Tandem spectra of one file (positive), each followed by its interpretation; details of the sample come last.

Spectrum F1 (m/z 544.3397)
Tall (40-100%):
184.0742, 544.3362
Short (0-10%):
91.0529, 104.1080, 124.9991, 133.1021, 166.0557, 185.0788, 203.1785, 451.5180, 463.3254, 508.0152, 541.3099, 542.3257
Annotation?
lysophosphatidylcholine; LPC 20:4; C28H50NO7P; [M+H]+. Elutes at 7.4 min.
Fragment ions: 544.3362 precursor; 203.1785 C15H23+; 133.1021 C10H13+; 124.9991 C2H6O4P+; 104.1080 C5H14NO+; 91.0529 C7H7+

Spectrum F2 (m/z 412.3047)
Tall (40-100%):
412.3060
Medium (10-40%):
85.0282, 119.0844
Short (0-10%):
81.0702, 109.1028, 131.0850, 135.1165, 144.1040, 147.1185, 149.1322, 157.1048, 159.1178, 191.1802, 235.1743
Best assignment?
CAR 16:2;O, C23H41NO5, [M+H]+; acylcarnitine by its class-specific fragments. Only the carbons, unsaturation and extra oxygens of the chain are known. Elutes at 6.5 min.
Fragment ions: 412.3060 precursor; 191.1802 C14H23+; 159.1178 C12H15+; 149.1322 C11H17+; 147.1185 C11H15+; 135.1165 C10H15+; 131.0850 C10H11+; 119.0844 C9H11+; 109.1028 C8H13+; 85.0282 C4H5O2+; 81.0702 C6H9+

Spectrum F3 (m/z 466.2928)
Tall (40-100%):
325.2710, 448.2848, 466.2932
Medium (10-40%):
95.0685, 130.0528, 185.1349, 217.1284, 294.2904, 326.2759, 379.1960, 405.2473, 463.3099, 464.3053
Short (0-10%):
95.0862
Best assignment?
[M+H]+ of LPE 17:1, C22H44NO7P (rule-based lipid annotation). Elutes at 7.3 min.
Fragment ions: 466.2932 precursor; 448.2848 C22H43NO6P+ loss of H2O; 325.2710 C20H37O3+ loss of C2H8NO4P; 185.1349 C14H17+; 95.0862 C7H11+

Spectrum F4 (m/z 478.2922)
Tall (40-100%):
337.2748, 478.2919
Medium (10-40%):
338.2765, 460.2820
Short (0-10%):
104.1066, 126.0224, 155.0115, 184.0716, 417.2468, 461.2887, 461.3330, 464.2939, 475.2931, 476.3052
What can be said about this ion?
Composition C23H45NO7P+; not identified further. Class: Glycerophospholipids. (p = 0.99). Elutes at 7.2 min.
Fragment ions: 478.2919 precursor; 460.2820 C23H43NO6P+ loss of H2O; 337.2748 C21H37O3+ loss of C2H8NO4P; 104.1066 C5H14NO+

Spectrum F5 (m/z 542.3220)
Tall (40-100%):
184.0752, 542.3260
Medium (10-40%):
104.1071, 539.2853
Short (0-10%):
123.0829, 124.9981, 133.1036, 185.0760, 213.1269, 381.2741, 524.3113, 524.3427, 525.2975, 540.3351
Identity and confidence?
lysophosphatidylcholine; LPC 20:5; C28H48NO7P; [M+H]+. The chain is known only by its carbons and double bonds. Elutes at 6.8 min.
Fragment ions: 542.3260 precursor; 525.2975 C28H46O7P+ loss of NH3; 524.3113 C28H47NO6P+ loss of H2O; 104.1071 C5H14NO+

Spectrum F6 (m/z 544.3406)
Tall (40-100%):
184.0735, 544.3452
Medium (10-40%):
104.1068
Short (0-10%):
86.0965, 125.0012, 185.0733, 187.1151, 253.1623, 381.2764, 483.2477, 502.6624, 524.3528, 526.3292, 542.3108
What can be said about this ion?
LPC 20:4, C28H50NO7P, [M+H]+; lysophosphatidylcholine by its class-specific fragments. Elutes at 7.4 min.
Fragment ions: 544.3452 precursor; 526.3292 C28H49NO6P+ loss of H2O; 184.0735 C5H15NO4P+; 125.0012 C2H6O4P+; 104.1068 C5H14NO+; 86.0965 C5H12N+

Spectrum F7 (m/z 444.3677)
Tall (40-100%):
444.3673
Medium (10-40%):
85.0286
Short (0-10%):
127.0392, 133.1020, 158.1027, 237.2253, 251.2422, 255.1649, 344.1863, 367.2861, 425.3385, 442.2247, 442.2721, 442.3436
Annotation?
acylcarnitine; CAR 18:0;O; C25H49NO5; [M+H]+. Elutes at 6.5 min.
Fragment ions: 444.3673 precursor; 367.2861 C22H39O4+ loss of C3H11NO; 133.1020 C10H13+; 127.0392 C6H7O3+; 85.0286 C4H5O2+

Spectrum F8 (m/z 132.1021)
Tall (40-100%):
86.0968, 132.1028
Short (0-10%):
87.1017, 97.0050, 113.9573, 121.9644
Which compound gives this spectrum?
Ion C6H14NO2+, likely [M+H]+ of C6H13NO2; structure open. Class: Carboxylic acids and derivatives. (p = 0.97). Elutes at 6.9 min.
Ranked candidates for C6H13NO2 [M+H]+: Leucine, CC(C)CC(N)C(=O)O: 0.35; Isoleucine, CCC(C)C(N)C(=O)O: 0.05; something else: 0.60
Fragment ions: 132.1028 precursor; 86.0968 C5H12N+ loss of CH2O2

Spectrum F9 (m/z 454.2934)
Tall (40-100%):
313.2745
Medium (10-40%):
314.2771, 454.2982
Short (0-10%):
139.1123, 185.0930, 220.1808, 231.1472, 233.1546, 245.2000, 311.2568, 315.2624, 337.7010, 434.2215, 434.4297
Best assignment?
Level 3: LPE 16:0 | C21H44NO7P | [M+H]+. Elutes at 7.3 min.
Fragment ions: 454.2982 precursor; 313.2745 C19H37O3+ loss of C2H8NO4P; 311.2568 C19H35O3+ loss of C2H10NO4P; 233.1546 C15H21O2+; 185.0930 C6H18O4P+; 139.1123 C9H15O+

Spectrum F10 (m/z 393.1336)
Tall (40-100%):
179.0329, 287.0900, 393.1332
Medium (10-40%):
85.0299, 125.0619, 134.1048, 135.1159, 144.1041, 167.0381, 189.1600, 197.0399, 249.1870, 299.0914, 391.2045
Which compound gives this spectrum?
Ion C23H21O6+, likely [M+H]+ of C23H20O6; structure open. Class: Diarylheptanoids. (p = 0.92). Elutes at 6.1 min.
Ranked candidates for C23H20O6 [M+H]+: COc1cc(O)c(Cc2ccccc2O)c(O)c1C(=O)C=Cc1ccc(O)cc1: 0.29; COc1cc(O)c(Cc2cccc(O)c2O)c(O)c1C(=O)C=Cc1ccccc1: 0.08; COc1cc(O)c(Cc2c(O)cccc2O)c(O)c1C(=O)C=Cc1ccccc1: 0.05; something else: 0.58
Fragment ions: 393.1332 precursor; 299.0914 C17H15O5+ loss of C6H6O; 287.0900 C16H15O5+ loss of C7H6O; 179.0329 C9H7O4+; 85.0299 C4H5O2+

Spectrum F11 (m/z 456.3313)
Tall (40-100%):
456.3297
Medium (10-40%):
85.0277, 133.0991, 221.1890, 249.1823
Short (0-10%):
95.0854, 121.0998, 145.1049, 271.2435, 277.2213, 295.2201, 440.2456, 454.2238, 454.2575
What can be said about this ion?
Lipid: CAR 18:2;O2 (C25H45NO6, [M+H]+). Elutes at 6.5 min.
Fragment ions: 456.3297 precursor; 221.1890 C15H25O+; 121.0998 C9H13+; 95.0854 C7H11+; 85.0277 C4H5O2+

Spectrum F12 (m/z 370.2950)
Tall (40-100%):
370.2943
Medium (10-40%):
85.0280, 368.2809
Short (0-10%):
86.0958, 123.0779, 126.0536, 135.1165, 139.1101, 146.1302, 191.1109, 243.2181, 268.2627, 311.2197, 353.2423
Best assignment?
Lipid: CAR 14:1 (C21H39NO4, [M+H]+). The chain is known only by its carbons and double bonds. Elutes at 6.5 min.
Fragment ions: 370.2943 precursor; 311.2197 C18H31O4+ loss of C3H9N; 268.2627 C17H34NO+ loss of C4H6O3; 135.1165 C10H15+; 126.0536 C6H8NO2+; 86.0958 C5H12N+; 85.0280 C4H5O2+

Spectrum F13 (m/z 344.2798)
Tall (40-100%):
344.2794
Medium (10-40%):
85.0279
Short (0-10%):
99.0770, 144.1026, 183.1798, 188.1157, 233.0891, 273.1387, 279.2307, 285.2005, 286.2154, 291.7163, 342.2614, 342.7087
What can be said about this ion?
Composition C19H38NO4+; not identified further. Class: Fatty Acyls. (p = 0.98). Elutes at 6.2 min.
Fragment ions: 344.2794 precursor; 279.2307 C18H31O2+ loss of CH7NO2; 144.1026 C7H14NO2+; 85.0279 C4H5O2+

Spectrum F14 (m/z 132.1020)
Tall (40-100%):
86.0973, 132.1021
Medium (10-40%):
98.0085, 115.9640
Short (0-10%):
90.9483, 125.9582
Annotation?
Ion C6H14NO2+, likely [M+H]+ of C6H13NO2; structure open. Class: Carboxylic acids and derivatives. (p = 0.92). Elutes at 6.4 min.
Ranked candidates for C6H13NO2 [M+H]+: Isoleucine, CCC(C)C(N)C(=O)O: 0.30; Leucine, CC(C)CC(N)C(=O)O: 0.04; something else: 0.66
Fragment ions: 132.1021 precursor; 86.0973 C5H12N+ loss of CH2O2

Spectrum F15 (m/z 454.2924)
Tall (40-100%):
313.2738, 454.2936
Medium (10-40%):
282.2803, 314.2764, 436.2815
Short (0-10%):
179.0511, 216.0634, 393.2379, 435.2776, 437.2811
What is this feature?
Level 3: LPE 16:0 | C21H44NO7P | [M+H]+. Elutes at 7.4 min.
Fragment ions: 454.2936 precursor; 436.2815 C21H43NO6P+ loss of H2O; 393.2379 C19H38O6P+ loss of C2H7NO; 313.2738 C19H37O3+ loss of C2H8NO4P; 282.2803 C18H36NO+ loss of C3H9O6P; 216.0634 C5H15NO6P+

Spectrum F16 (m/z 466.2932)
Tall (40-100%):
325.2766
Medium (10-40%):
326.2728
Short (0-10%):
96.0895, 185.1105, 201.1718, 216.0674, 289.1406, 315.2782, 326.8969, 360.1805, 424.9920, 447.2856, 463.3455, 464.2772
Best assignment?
Level 3: LPE 17:1 | C22H44NO7P | [M+H]+. Elutes at 7.1 min.
Fragment ions: 325.2766 C20H37O3+ loss of C2H8NO4P; 289.1406 C10H26O7P+ loss of C12H19N

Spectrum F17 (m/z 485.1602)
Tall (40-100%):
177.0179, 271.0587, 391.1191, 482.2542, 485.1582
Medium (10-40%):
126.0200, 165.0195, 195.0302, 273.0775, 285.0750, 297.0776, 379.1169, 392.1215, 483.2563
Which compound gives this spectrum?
Ion C29H25O7+, likely [M+H]+ of C29H24O7; structure open. Class: Diarylheptanoids. (p = 0.96). Elutes at 6.7 min.
Ranked candidates for C29H24O7 [M+H]+: O=C1CC(c2ccc(O)cc2)Oc2c(Cc3cccc(O)c3)c(O)c(Cc3ccccc3O)c(O)c21 (in silico): 0.08; O=C1c2c(O)c(Cc3ccc(O)cc3)c(O)c(Cc3ccc(O)cc3)c2OC(c2ccccc2)C1O: 0.06; something else: 0.86
Fragment ions: 485.1582 precursor; 391.1191 C23H19O6+ loss of C6H6O; 379.1169 C22H19O6+ loss of C7H6O; 297.0776 C17H13O5+ loss of C12H12O2; 285.0750 C16H13O5+; 273.0775 C15H13O5+; 271.0587 C15H11O5+; 195.0302 C9H7O5+; 177.0179 C9H5O4+; 165.0195 C8H5O4+

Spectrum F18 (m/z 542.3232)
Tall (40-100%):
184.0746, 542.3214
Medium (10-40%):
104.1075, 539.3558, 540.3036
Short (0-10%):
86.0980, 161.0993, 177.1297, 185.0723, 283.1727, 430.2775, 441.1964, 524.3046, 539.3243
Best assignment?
Fragments are those of a lysophosphatidylcholine. Mass fits LPC 20:5, C28H48NO7P, as [M+H]+. Elutes at 6.8 min.
Fragment ions: 542.3214 precursor; 177.1297 C12H17O+; 104.1075 C5H14NO+; 86.0980 C5H12N+

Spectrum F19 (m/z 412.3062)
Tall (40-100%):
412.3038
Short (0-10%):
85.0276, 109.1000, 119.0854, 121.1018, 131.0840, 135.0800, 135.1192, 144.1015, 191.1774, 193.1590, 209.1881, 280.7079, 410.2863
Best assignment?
CAR 16:2;O, C23H41NO5, [M+H]+; acylcarnitine by its class-specific fragments. Elutes at 6.5 min.
Fragment ions: 412.3038 precursor; 193.1590 C13H21O+; 144.1015 C7H14NO2+; 135.0800 C9H11O+; 131.0840 C10H11+; 121.1018 C9H13+; 119.0854 C9H11+; 109.1000 C8H13+; 85.0276 C4H5O2+

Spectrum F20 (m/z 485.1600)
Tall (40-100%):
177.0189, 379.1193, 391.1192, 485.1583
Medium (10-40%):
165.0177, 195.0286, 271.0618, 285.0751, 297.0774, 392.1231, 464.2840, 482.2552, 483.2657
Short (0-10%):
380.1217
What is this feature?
Ion C29H25O7+, likely [M+H]+ of C29H24O7; structure open. Class: Diarylheptanoids. (p = 0.96). Elutes at 6.8 min.
Ranked candidates for C29H24O7 [M+H]+: O=C1CC(c2ccc(O)cc2)Oc2c(Cc3cccc(O)c3)c(O)c(Cc3ccccc3O)c(O)c21 (in silico): 0.08; O=C1c2c(O)c(Cc3ccc(O)cc3)c(O)c(Cc3ccc(O)cc3)c2OC(c2ccccc2)C1O: 0.06; something else: 0.86
Fragment ions: 485.1583 precursor; 391.1192 C23H19O6+ loss of C6H6O; 379.1193 C22H19O6+ loss of C7H6O; 297.0774 C17H13O5+ loss of C12H12O2; 285.0751 C16H13O5+; 271.0618 C15H11O5+; 195.0286 C9H7O5+; 177.0189 C9H5O4+; 165.0177 C8H5O4+

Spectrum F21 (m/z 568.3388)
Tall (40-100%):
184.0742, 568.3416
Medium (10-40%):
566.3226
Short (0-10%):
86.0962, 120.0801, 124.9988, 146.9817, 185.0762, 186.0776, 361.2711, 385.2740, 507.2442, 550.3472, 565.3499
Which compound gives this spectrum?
Composition C30H51NO7P+; not identified further. Class: Glycerophospholipids. (p = 0.99). Elutes at 7.1 min.
Fragment ions: 568.3416 precursor; 124.9988 C2H6O4P+; 86.0962 C5H12N+

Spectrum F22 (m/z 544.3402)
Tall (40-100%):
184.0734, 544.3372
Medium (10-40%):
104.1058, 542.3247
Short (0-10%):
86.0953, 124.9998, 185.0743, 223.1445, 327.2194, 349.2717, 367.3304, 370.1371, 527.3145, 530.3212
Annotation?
LPC 20:4, C28H50NO7P, [M+H]+; lysophosphatidylcholine by its class-specific fragments. Elutes at 7.4 min.
Fragment ions: 544.3372 precursor; 184.0734 C5H15NO4P+; 124.9998 C2H6O4P+; 104.1058 C5H14NO+; 86.0953 C5H12N+

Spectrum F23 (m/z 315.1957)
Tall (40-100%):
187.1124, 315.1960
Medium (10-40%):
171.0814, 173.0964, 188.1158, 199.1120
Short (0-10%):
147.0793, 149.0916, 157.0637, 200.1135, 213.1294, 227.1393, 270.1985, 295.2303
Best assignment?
C20H26O3, [M+H]+: 1,4a-dimethyl-9-oxo-7-propan-2-yl-3,4,10,10a-tetrahydro-2H-phenanthrene-1-carboxylic acid or an isomer (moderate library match). CC(C)c1ccc2c(c1)C(=O)CC1C(C)(C(=O)O)CCCC21C. (Prenol lipids). Elutes at 7.1 min.
Fragment ions: 315.1960 precursor; 213.1294 C15H17O+ loss of C5H10O2; 199.1120 C14H15O+ loss of C6H12O2; 187.1124 C13H15O+ loss of C7H12O2; 173.0964 C12H13O+ loss of C8H14O2; 171.0814 C12H11O+ loss of C8H16O2; 157.0637 C11H9O+ loss of C9H18O2; 147.0793 C10H11O+ loss of C10H16O2

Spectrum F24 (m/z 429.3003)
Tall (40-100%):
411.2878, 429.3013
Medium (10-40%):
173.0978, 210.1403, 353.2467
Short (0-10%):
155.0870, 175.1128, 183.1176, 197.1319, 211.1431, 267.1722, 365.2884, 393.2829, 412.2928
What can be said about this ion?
Composition C27H41O4+; not identified further. (p = 0.98). Elutes at 7.2 min.
Fragment ions: 429.3013 precursor; 411.2878 C27H39O3+ loss of H2O; 393.2829 C27H37O2+ loss of 2 H2O; 365.2884 C26H37O+ loss of CH2O2 + H2O; 353.2467 C24H33O2+ loss of C3H8O2; 267.1722 C19H23O+ loss of C8H18O3; 197.1319 C15H17+; 183.1176 C14H15+; 175.1128 C12H15O+; 173.0978 C12H13O+; 155.0870 C12H11+

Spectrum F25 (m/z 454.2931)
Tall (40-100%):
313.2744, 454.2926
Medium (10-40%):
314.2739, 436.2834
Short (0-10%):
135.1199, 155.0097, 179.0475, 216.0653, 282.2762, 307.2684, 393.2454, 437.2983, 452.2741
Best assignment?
Lipid: LPE 16:0 (C21H44NO7P, [M+H]+). The spectrum gives chain length, not branching or attachment site. Elutes at 7.4 min.
Fragment ions: 454.2926 precursor; 436.2834 C21H43NO6P+ loss of H2O; 313.2744 C19H37O3+ loss of C2H8NO4P; 179.0475 C6H12O4P+

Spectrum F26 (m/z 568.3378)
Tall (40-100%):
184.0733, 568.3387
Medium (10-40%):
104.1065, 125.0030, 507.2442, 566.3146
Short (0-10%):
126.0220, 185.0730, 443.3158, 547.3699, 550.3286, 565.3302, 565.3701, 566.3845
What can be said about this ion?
Lipid: LPC 22:6 (C30H50NO7P, [M+H]+). Elutes at 7.3 min.
Fragment ions: 568.3387 precursor; 550.3286 C30H49NO6P+ loss of H2O; 184.0733 C5H15NO4P+; 104.1065 C5H14NO+

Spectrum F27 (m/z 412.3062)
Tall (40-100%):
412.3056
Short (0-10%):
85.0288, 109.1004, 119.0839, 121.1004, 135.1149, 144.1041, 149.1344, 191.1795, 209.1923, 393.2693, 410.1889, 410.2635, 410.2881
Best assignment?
acylcarnitine; CAR 16:2;O; C23H41NO5; [M+H]+. Only the carbons, unsaturation and extra oxygens of the chain are known. Elutes at 6.4 min.
Fragment ions: 412.3056 precursor; 209.1923 C14H25O+; 191.1795 C14H23+; 149.1344 C11H17+; 121.1004 C9H13+; 109.1004 C8H13+; 85.0288 C4H5O2+

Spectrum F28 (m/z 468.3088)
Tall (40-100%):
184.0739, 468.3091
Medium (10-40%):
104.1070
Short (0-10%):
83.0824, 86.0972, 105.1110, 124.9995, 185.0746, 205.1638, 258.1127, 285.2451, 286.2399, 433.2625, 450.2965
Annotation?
Lipid: LPC 14:0 (C22H46NO7P, [M+H]+). Elutes at 6.6 min.
Fragment ions: 468.3091 precursor; 450.2965 C22H45NO6P+ loss of H2O; 285.2451 C17H33O3+ loss of C5H14NO4P; 258.1127 C8H21NO6P+; 184.0739 C5H15NO4P+; 124.9995 C2H6O4P+; 104.1070 C5H14NO+

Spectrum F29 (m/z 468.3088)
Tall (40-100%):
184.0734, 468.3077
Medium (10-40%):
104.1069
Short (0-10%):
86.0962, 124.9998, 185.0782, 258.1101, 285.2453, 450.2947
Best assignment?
Level 3: LPC 14:0 | C22H46NO7P | [M+H]+. Elutes at 6.6 min.
Fragment ions: 468.3077 precursor; 450.2947 C22H45NO6P+ loss of H2O; 184.0734 C5H15NO4P+; 124.9998 C2H6O4P+; 104.1069 C5H14NO+

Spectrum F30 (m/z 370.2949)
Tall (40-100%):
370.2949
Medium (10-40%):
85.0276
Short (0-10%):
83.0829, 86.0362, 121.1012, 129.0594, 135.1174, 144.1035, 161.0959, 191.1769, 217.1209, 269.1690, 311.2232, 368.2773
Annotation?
Level 3: CAR 14:1 | C21H39NO4 | [M+H]+. Elutes at 6.5 min.
Fragment ions: 370.2949 precursor; 311.2232 C18H31O4+ loss of C3H9N; 161.0959 C11H13O+; 144.1035 C7H14NO2+; 135.1174 C10H15+; 121.1012 C9H13+; 85.0276 C4H5O2+

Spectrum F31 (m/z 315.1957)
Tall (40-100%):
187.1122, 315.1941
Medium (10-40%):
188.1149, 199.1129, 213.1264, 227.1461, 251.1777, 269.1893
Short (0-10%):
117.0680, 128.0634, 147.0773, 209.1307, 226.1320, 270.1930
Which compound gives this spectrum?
Tentative: 1,4a-dimethyl-9-oxo-7-propan-2-yl-3,4,10,10a-tetrahydro-2H-phenanthrene-1-carboxylic acid (C20H26O3, [M+H]+), c1(C(C)C)ccc2c(c1)C(=O)CC1C(C)(C(=O)O)CCCC21C, or a close isomer. Belongs to Lipids and lipid-like molecules > Prenol lipids. Elutes at 7.1 min.
Fragment ions: 315.1941 precursor; 269.1893 C19H25O+ loss of CH2O2; 251.1777 C19H23+ loss of CH2O2 + H2O; 213.1264 C15H17O+ loss of C5H10O2; 209.1307 C16H17+ loss of C4H10O3; 199.1129 C14H15O+ loss of C6H12O2; 187.1122 C13H15O+ loss of C7H12O2

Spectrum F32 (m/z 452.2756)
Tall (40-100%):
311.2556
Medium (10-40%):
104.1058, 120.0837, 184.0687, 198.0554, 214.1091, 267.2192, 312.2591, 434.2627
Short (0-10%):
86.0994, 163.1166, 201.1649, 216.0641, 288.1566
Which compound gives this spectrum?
Precursor ion composition C21H43NO7P+; no structure assigned. Elutes at 6.9 min.
Fragment ions: 311.2556 C19H35O3+ loss of C2H8NO4P; 288.1566 C10H27NO6P+ loss of C11H16O; 214.1091 C10H16NO4+; 201.1649 C15H21+; 104.1058 C5H14NO+

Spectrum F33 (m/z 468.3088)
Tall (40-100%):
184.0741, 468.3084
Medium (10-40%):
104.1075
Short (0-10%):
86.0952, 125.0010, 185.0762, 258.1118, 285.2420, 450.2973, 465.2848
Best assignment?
Level 3: LPC 14:0 | C22H46NO7P | [M+H]+. Elutes at 6.6 min.
Fragment ions: 468.3084 precursor; 450.2973 C22H45NO6P+ loss of H2O; 285.2420 C17H33O3+ loss of C5H14NO4P; 125.0010 C2H6O4P+; 104.1075 C5H14NO+

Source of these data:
Sample origin: Mus musculus
Instrument: maXis
Preparation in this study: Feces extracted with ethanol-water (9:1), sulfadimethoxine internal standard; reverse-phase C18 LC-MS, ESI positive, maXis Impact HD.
Sample metadata: material: feces; time: 11 months; antibiotics: ampicillin, vancomycin, neomycin, metronidazole; strain: C57Bl/6; method: reverse phase C18, ESI positive, maXis Impact HD; extract: ethanol-water (9:1); health: NASH, obesity, HCC, ABX; treatment: high-fat diet
Dataset: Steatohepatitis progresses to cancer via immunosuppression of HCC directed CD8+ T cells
